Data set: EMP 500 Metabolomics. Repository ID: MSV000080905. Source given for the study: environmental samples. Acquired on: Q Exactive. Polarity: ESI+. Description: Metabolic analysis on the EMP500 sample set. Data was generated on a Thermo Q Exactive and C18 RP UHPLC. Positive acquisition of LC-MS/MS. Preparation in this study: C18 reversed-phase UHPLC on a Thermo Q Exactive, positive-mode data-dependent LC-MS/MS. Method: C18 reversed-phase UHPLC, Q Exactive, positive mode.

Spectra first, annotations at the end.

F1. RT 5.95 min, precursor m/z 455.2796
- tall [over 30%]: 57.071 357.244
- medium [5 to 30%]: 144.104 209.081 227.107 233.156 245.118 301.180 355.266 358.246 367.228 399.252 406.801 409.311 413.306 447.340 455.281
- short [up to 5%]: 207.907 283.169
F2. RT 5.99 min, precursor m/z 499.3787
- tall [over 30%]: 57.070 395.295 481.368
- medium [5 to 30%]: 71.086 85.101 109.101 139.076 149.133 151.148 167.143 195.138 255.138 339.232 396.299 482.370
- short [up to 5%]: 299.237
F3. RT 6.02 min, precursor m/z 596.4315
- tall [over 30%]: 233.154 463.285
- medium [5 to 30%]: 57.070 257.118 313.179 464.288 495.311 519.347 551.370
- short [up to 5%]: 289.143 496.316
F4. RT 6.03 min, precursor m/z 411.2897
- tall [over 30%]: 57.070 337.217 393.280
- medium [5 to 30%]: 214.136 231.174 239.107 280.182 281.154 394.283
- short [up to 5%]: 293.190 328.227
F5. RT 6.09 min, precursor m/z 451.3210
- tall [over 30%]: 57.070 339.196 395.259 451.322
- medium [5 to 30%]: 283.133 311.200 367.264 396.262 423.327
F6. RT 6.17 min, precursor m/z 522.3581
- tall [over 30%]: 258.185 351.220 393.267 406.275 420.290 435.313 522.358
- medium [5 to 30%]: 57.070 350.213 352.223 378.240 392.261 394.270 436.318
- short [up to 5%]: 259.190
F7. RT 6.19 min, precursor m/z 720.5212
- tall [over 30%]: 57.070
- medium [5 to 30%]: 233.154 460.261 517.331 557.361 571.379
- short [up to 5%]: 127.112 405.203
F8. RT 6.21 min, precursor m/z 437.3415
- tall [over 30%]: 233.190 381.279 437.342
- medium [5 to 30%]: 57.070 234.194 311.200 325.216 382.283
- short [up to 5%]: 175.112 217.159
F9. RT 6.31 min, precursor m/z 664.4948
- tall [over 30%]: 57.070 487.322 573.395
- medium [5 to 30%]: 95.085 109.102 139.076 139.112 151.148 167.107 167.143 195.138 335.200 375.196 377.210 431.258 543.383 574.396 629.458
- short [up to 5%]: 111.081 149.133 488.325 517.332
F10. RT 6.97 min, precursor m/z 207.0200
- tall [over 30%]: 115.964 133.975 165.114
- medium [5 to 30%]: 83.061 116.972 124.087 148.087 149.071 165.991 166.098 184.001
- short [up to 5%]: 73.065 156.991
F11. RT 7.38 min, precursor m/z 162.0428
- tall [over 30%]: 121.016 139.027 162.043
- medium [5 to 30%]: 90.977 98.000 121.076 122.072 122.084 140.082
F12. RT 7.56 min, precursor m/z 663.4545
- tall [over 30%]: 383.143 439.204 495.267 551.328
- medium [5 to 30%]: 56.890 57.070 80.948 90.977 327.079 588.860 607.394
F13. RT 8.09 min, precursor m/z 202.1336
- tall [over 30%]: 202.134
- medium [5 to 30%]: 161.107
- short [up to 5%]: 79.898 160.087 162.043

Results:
F1 (455.2796): Not annotated.
F2 (499.3787): Composition C32H51O4+; not identified further.
Peak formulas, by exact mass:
- 481.368 = C32H49O3+ (loss of H2O)
- 395.295 = C27H39O2+
- 339.232 = C23H31O2+
- 299.237 = C21H31O+
- 255.138 = C17H19O2+
- 195.138 = C12H19O2+
- 167.143 = C11H19O+
- 151.148 = C11H19+
- 149.133 = C11H17+
- 139.076 = C8H11O2+
- 109.101 = C8H13+
- 85.101 = C6H13+
- 71.086 = C5H11+
- 57.070 = C4H9+
F3 (596.4315): Unknown.
F4 (411.2897): Composition C27H39O3+; not identified further.
Peak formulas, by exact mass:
- 393.280 = C27H37O2+ (loss of H2O)
- 337.217 = C23H29O2+ (loss of C4H10O)
- 293.190 = C21H25O+
- 281.154 = C19H21O2+
- 239.107 = C16H15O2+
- 231.174 = C16H23O+
- 214.136 = C15H18O+•
- 57.070 = C4H9+
F5 (451.3210): Composition C30H43O3+; not identified further.
Peak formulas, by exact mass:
- 451.322 = C30H43O3+ (precursor)
- 423.327 = C29H43O2+ (loss of CO)
- 395.259 = C26H35O3+ (loss of C4H8)
- 367.264 = C25H35O2+ (loss of C5H8O)
- 339.196 = C22H27O3+
- 311.200 = C21H27O2+
- 283.133 = C18H19O3+
- 57.070 = C4H9+
F6 (522.3581): Not annotated.
F7 (720.5212): Unknown.
F8 (437.3415): Composition C30H45O2+; not identified further.
Peak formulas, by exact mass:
- 437.342 = C30H45O2+ (precursor)
- 381.279 = C26H37O2+ (loss of C4H8)
- 325.216 = C22H29O2+
- 311.200 = C21H27O2+
- 233.190 = C16H25O+
- 217.159 = C15H21O+
- 175.112 = C12H15O+
- 57.070 = C4H9+
Candidates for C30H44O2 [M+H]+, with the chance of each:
- COc1c(C(C)(C)C)cc(C=C2C=C(C(C)(C)C)C(=O)C(C(C)(C)C)=C2)cc1C(C)(C)C: 17%
- CC(C)(C)c1cc(C=Cc2cc(C(C)(C)C)c(O)c(C(C)(C)C)c2)cc(C(C)(C)C)c1O: 10%
- something else: 73%
F9 (664.4948): Ion C42H66NO5+, likely [M+NH4]+ of C42H62O5; structure open.
Peak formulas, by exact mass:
- 629.458 = C42H61O4+ (loss of H2O + NH3)
- 377.210 = C25H29O3+
- 335.200 = C23H27O2+
- 195.138 = C12H19O2+
- 167.143 = C11H19O+
- 167.107 = C10H15O2+
- 151.148 = C11H19+
- 149.133 = C11H17+
- 139.112 = C9H15O+
- 139.076 = C8H11O2+
- 111.081 = C7H11O+
- 109.102 = C8H13+
- 95.085 = C7H11+
- 57.070 = C4H9+
F10 (207.0200): Unknown.
F11 (162.0428): No confident match or formula.
F12 (663.4545): No confident match or formula.
F13 (202.1336): Composition C12H16N3+; not identified further.
Peak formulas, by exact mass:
- 202.134 = C12H16N3+ (precursor)
- 161.107 = C10H13N2+ (loss of C2H3N)
- 160.087 = C9H10N3+ (loss of C3H6)
